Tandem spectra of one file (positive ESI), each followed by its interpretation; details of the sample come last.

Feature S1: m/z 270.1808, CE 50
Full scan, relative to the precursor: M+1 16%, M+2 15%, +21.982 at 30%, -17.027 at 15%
> 225.1601 100 <C12H21N2O2+ (CH3NO lost)>
> 84.0806 74 <C5H10N+>
> 86.0963 70 <C5H12N+>
> 242.1853 45 <C12H24N3O2+ (CO lost)>
> 98.0609 41 <C5H8NO+>
> 113.1070 36 <C6H13N2+>
Best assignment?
Tentative composition C13H24N3O3+. Eluted at 17.5 min.

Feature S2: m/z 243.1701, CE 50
> 98.0963 100 <C6H12N+>
> 84.0807 71 <C5H10N+>
> 98.0599 31 <C5H8NO+>
> 84.0443 27 <C4H6NO+>
> 86.0963 23 <C5H12N+>
> 70.0648 15 <C4H8N+>
What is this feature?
Composition C12H23N2O3+; not identified further. Eluted at 17.5 min.

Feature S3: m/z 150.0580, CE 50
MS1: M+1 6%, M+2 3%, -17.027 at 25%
> 56.0494 100 <C3H6N+ (C2H6O2S lost)>
> 61.0106 75 <C2H5S+ (C3H7NO2 lost)>
> 104.0523 29 <C4H10NS+ (CH2O2 lost)>
> 133.0315 22 <C5H9O2S+ (NH3 lost)>
> 102.0551 13 <C4H8NO2+ (CH4S lost)>
> 74.0236 10 <C2H4NO2+ (C3H8S lost)>
> 87.0262 8 <C4H7S+ (CH5NO2 lost)>
> 147.1928 6
> 123.1595 6
> 62.8928 6
> 123.0641 5
> 41.0346 4
What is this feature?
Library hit: Methionine; C5H11NO2S; [M+H]+; C(=O)(O)C(N)CCSC. (Organic acids and derivatives > Carboxylic acids and derivatives). Eluted at 17.5 min.

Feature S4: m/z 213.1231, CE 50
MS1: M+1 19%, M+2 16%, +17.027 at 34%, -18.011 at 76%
> 139.1232 100 <C8H15N2+ (C2H2O3 lost)>
> 72.0804 97 <C4H10N+>
> 58.0649 89 <C3H8N+>
> 65.8927 70
Annotation?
Composition C10H17N2O3+; not identified further. Eluted at 17.5 min.

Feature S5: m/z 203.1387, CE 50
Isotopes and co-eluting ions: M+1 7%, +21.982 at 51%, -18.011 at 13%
> 84.0809 100 <C5H10N+>
> 86.0966 90 <C5H12N+>
> 107.0117 48
> 147.8456 44
Annotation?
Composition C9H19N2O3+; not identified further. Eluted at 17.5 min.
Candidates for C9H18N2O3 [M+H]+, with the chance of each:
  H-ile-ala-oh, CCC(C)C(N)C(=O)NC(C)C(=O)O: 7%
  Leu-ala, CC(C)CC(N)C(=O)NC(C)C(=O)O: 3%
  something else: 90%

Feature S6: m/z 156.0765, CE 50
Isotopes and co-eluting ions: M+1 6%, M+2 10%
> 110.0711 100 <C5H8N3+ histidine immonium>
> 83.0603 14 <C4H7N2+ (C2H3NO2 lost)>
> 93.0448 11 <C5H5N2+ (CH5NO2 lost)>
> 156.0762 8 <precursor>
> 95.0605 6 <C5H7N2+ (CH3NO2 lost)>
> 82.0522 6
Best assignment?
[M+H]+, C6H9N3O2, NC(Cc1cnc[nH]1)C(=O)O, histidine [level 2]. Compound class: Carboxylic acids and derivatives. Eluted at 17.5 min.

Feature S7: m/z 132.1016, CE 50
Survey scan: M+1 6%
> 86.0963 100 <C5H12N+ (CH2O2 lost)>
> 57.0334 14
> 44.0494 11 <C2H6N+ (C4H8O2 lost)>
> 69.0697 6 <C5H9+ (CH5NO2 lost)>
> 86.0599 5
> 41.0385 4 <C3H5+ (C3H9NO2 lost)>
> 58.0287 3
> 56.0495 3
> 68.0495 3
> 84.0444 2
> 132.1024 2 <precursor>
Annotation?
C6H13NO2, [M+H]+: Leucine or an isomer (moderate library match). CC(C)CC(N)C(=O)O Ambiguous: Norleucine (CCCCC(N)C(=O)O) fits too. Class: Organic acids and derivatives / Carboxylic acids and derivatives. Eluted at 17.5 min.

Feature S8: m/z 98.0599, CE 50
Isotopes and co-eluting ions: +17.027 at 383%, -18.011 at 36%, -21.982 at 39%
> 70.0651 100 <C4H8N+ (CO lost)>
> 98.0605 46 <precursor>
> 55.0542 34 <C4H7+ (HNCO lost)>
Identity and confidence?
Composition C5H8NO+; not identified further. Eluted at 17.5 min.
Candidates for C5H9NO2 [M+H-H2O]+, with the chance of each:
  Proline, O=C(O)C1CCCN1: 18%
  something else: 82%

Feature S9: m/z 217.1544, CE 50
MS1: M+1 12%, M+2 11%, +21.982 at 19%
> 72.0806 100 <C4H10N+>
> 70.0652 35 <C4H8N+>
> 55.0541 16 <C4H7+>
> 180.9732 13
Best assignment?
C10H21N2O3+; most likely C10H20N2O3 as [M+H]+. No structure assigned. Likely class: Carboxylic acids and derivatives. Eluted at 17.5 min.
Candidates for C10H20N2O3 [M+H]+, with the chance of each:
  Valylvaline, CC(C)C(N)C(=O)NC(C(=O)O)C(C)C: 15%
  something else: 85%

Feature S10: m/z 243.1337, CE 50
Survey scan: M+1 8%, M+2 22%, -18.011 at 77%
> 98.0965 100 <C6H12N+>
> 84.0807 68 <C5H10N+>
> 86.0966 37 <C5H12N+>
> 98.0602 28 <C5H8NO+>
> 70.0650 20 <C4H8N+>
> 84.0442 19 <C4H6NO+>
> 208.1301 14
> 69.1005 14
> 150.9135 14
Which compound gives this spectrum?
Composition C11H19N2O4+; not identified further. Eluted at 17.5 min.

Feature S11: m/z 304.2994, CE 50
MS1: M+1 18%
> 91.0541 100 <C7H7+>
> 58.0650 38 <C3H8N+>
> 304.3000 31 <precursor>
> 212.2366 23 <C14H30N+ (C7H8 lost)>
> 85.8650 3
> 70.0650 3
> 283.7784 3
> 59.9230 2
Best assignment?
Composition C21H38N+; not identified further. Likely class: Benzene and substituted derivatives. Eluted at 17.5 min.

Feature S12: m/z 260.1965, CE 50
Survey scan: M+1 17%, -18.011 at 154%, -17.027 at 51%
> 84.0806 100 <C5H10N+>
> 86.0965 20 <C5H12N+>
> 147.1124 14 <C6H15N2O2+>
> 130.0868 14 <C6H12NO2+>
> 133.0829 9
> 131.0455 8 <C4H7N2O3+>
> 56.0493 7 <C3H6N+>
> 62.9296 7
> 107.0871 7
> 55.0377 6
Identity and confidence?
C12H26N3O3+; most likely C12H25N3O3 as [M+H]+. No structure assigned. Likely class: Carboxylic acids and derivatives. Eluted at 17.5 min.

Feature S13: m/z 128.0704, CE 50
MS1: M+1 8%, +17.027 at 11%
> 82.0650 100 <C5H8N+ (CH2O2 lost)>
> 128.0705 34 <precursor>
> 55.0542 25 <C4H7+ (C2H3NO2 lost)>
> 100.0762 19 <C5H10NO+ (CO lost)>
> 59.9329 9
> 67.9299 9
> 125.9403 8
Which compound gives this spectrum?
Composition C6H10NO2+; not identified further. Eluted at 17.5 min.
Candidates, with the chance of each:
  O=C(O)C1=NCCCC1 as [M+H]+: 31%
  Isoguvacine, O=C(O)C1=CCNCC1 as [M+H]+: 7%
  O=C(O)C1CCC(O)CN1 as [M+H-H2O]+: 4%
  4-Methylene-proline, C=C1CNC(C(=O)O)C1 as [M+H]+: 4%
  something else: 54%

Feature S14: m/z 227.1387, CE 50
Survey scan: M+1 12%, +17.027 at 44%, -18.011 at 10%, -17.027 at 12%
> 70.0652 100 <C4H8N+>
> 153.1392 88 <C9H17N2+ (C2H2O3 lost)>
> 58.0651 57 <C3H8N+>
> 181.1322 51
> 86.0963 41 <C5H12N+>
What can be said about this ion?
C11H19N2O3+; most likely C11H18N2O3 as [M+H]+. No structure assigned. Likely class: Carboxylic acids and derivatives. Eluted at 17.5 min.
Candidates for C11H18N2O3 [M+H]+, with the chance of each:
  Staphyloamide A, CCC(C)C1NC(=O)C2(O)CCCN2C1=O: 6%
  cyclo(2-Hydroxy-Pro-Leu), CC(C)CC1NC(=O)C2(O)CCCN2C1=O: 5%
  CCC(C)C1NC(=O)C2CCC(O)N2C1=O: 4%
  something else: 85%

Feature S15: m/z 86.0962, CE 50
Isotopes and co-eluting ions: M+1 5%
> 86.0963 100 <precursor>
> 44.0494 26 <C2H6N+ (C3H6 lost)>
> 69.0698 10 <C5H9+ (NH3 lost)>
> 41.0385 8 <C3H5+ (C2H7N lost)>
> 43.0541 8 <C3H7+ (C2H5N lost)>
> 57.0573 2
> 42.0337 1 <C2H4N+ (C3H8 lost)>
> 69.0333 1
> 58.0649 1
> 56.0493 1
Which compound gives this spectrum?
Composition C5H12N+; not identified further. May be an in-source fragment. Eluted at 17.5 min.

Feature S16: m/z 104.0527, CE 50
> 56.0494 100 <C3H6N+ (CH4S lost)>
> 61.0105 59 <C2H5S+ (C2H5N lost)>
> 58.0652 12 <C3H8N+ (CH2S lost)>
> 74.0601 6
> 57.0335 5
> 87.0442 5
> 71.0494 3
Annotation?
Composition C4H10NS+; not identified further. May be an in-source fragment. Eluted at 17.5 min.

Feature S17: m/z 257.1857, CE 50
> 98.0963 100 <C6H12N+>
> 98.0603 29 <C5H8NO+>
> 70.0652 22 <C4H8N+>
> 84.0811 17 <C5H10N+>
> 174.8379 7
Identity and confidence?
Composition C13H25N2O3+; not identified further. Eluted at 17.5 min.

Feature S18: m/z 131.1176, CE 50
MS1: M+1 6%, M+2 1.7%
> 86.0963 100 <C5H12N+ (CH3NO lost)>
> 69.0698 64 <C5H9+ (CH6N2O lost)>
> 114.0912 54 <C6H12NO+ (NH3 lost)>
> 46.0287 34 <CH4NO+ (C5H11N lost)>
> 58.0287 33 <C2H4NO+ (C4H11N lost)>
> 85.0842 33
> 131.1179 32 <precursor>
> 72.0808 20 <C4H10N+ (C2H5NO lost)>
> 103.0544 18
> 41.0386 15
> 84.0807 13 <C5H10N+ (CH5NO lost)>
What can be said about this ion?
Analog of C3 1 N-Acyl Cadaverine (C=CC(=O)NCCCCCN); mass difference -26.0157, -C2H2. So [M+H]+ of C6H14N2O. The link is tentative. Eluted at 17.5 min.

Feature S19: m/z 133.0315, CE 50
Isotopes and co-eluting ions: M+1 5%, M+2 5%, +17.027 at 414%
> 87.0261 100 <C4H7S+ (CH2O2 lost)>
> 61.0105 92 <C2H5S+ (C3H4O2 lost)>
> 133.0316 35 <precursor>
> 44.9793 32 <CHS+ (C4H8O2 lost)>
> 87.1000 25
> 58.9949 14 <C2H3S+ (C3H6O2 lost)>
> 57.0335 11 <C3H5O+ (C2H4OS lost)>
> 85.0285 10 <C4H5O2+ (CH4S lost)>
> 86.0968 9
> 85.0104 8 <C4H5S+ (CH4O2 lost)>
> 44.0493 8
> 53.0384 6 <C4H5+ (CH4O2S lost)>
> 51.0167 5
What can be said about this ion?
Composition C5H9O2S+; not identified further. Eluted at 17.5 min.

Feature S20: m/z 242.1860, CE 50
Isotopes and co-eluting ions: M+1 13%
> 225.1590 100 <C12H21N2O2+ (NH3 lost)>
> 84.0806 92 <C5H10N+>
> 86.0965 47 <C5H12N+>
> 112.0758 40 <C6H10NO+>
> 197.1652 36 <C11H21N2O+ (CH3NO lost)>
> 141.1020 30 <C7H13N2O+>
> 85.0397 26 <C3H5N2O+>
> 242.1835 26 <precursor>
> 69.0699 19 <C5H9+>
Best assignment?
Composition C12H24N3O2+; not identified further. Eluted at 17.5 min.

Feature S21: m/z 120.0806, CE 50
> 120.0806 100 <precursor>
> 103.0541 57 <C8H7+ (NH3 lost)>
> 56.0494 12 <C3H6N+ (C5H4 lost)>
> 93.0696 10 <C7H9+ (HCN lost)>
> 74.0600 10
> 91.0541 5 <C7H7+ (CH3N lost)>
> 77.0386 4 <C6H5+ (C2H5N lost)>
> 102.0548 3
> 42.0337 2
> 95.0491 2
> 105.0444 1
What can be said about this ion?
Composition C8H10N+; not identified further. May be an in-source fragment. Eluted at 17.5 min.

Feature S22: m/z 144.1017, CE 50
> 98.0962 100 <C6H12N+ (CH2O2 lost)>
> 98.0603 29 <C5H8NO+ (C2H6O lost)>
> 70.0651 25 <C4H8N+ (C3H6O2 lost)>
> 144.1018 21 <precursor>
> 56.0494 13 <C3H6N+ (C4H8O2 lost)>
> 55.0541 11 <C4H7+ (C3H7NO2 lost)>
What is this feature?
Composition C7H14NO2+; not identified further. Likely class: Carboxylic acids and derivatives. Eluted at 17.5 min.

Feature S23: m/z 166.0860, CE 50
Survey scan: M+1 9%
> 120.0806 100 <C8H10N+ (CH2O2 lost)>
> 103.0542 14 <C8H7+ (CH5NO2 lost)>
> 93.0699 2 <C7H9+ (C2H3NO2 lost)>
> 107.0492 2 <C7H7O+ (C2H5NO lost)>
> 79.0543 2 <C6H7+ (C3H5NO2 lost)>
> 131.0495 2 <C9H7O+ (H2O + NH3 lost)>
What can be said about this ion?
Neutral formula C9H11NO2 ([M+H]+); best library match Phenylalanine, SMILES NC(Cc1ccccc1)C(=O)O. Belongs to Organic acids and derivatives > Carboxylic acids and derivatives. Eluted at 17.5 min.

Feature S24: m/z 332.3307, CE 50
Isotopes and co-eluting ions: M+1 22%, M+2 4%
> 91.0541 100 <C7H7+>
> 58.0650 41 <C3H8N+>
> 332.3303 38 <precursor>
> 240.2683 21 <C16H34N+ (C7H8 lost)>
> 285.1284 2
> 228.8159 2
Best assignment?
Composition C23H42N+; not identified further. Likely class: Benzene and substituted derivatives. Eluted at 17.5 min.

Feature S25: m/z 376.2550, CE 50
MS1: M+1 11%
> 84.0806 100 <C5H10N+>
> 129.1021 62 <C6H13N2O+>
> 74.0599 9 <C3H8NO+>
> 130.0866 8 <C6H12NO2+>
> 147.1127 7 <C6H15N2O2+>
> 84.0449 6 <C4H6NO+>
> 101.1072 6 <C5H13N2+>
> 56.0494 5 <C3H6N+>
> 212.1393 5 <C10H18N3O2+>
> 164.8383 5
Identity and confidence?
C16H34N5O5+; most likely C16H33N5O5 as [M+H]+. No structure assigned. Likely class: Polypeptides. Eluted at 17.5 min.
Candidates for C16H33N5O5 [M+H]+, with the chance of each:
  lysylthreonyllysine, CC(O)C(NC(=O)C(N)CCCCN)C(=O)NC(CCCCN)C(=O)O: 21%
  threonyllysyllysine, CC(O)C(N)C(=O)NC(CCCCN)C(=O)NC(CCCCN)C(=O)O: 6%
  something else: 73%

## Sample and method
Mass spectrometer: Thermo Orbitrap Exploris 240
Sample: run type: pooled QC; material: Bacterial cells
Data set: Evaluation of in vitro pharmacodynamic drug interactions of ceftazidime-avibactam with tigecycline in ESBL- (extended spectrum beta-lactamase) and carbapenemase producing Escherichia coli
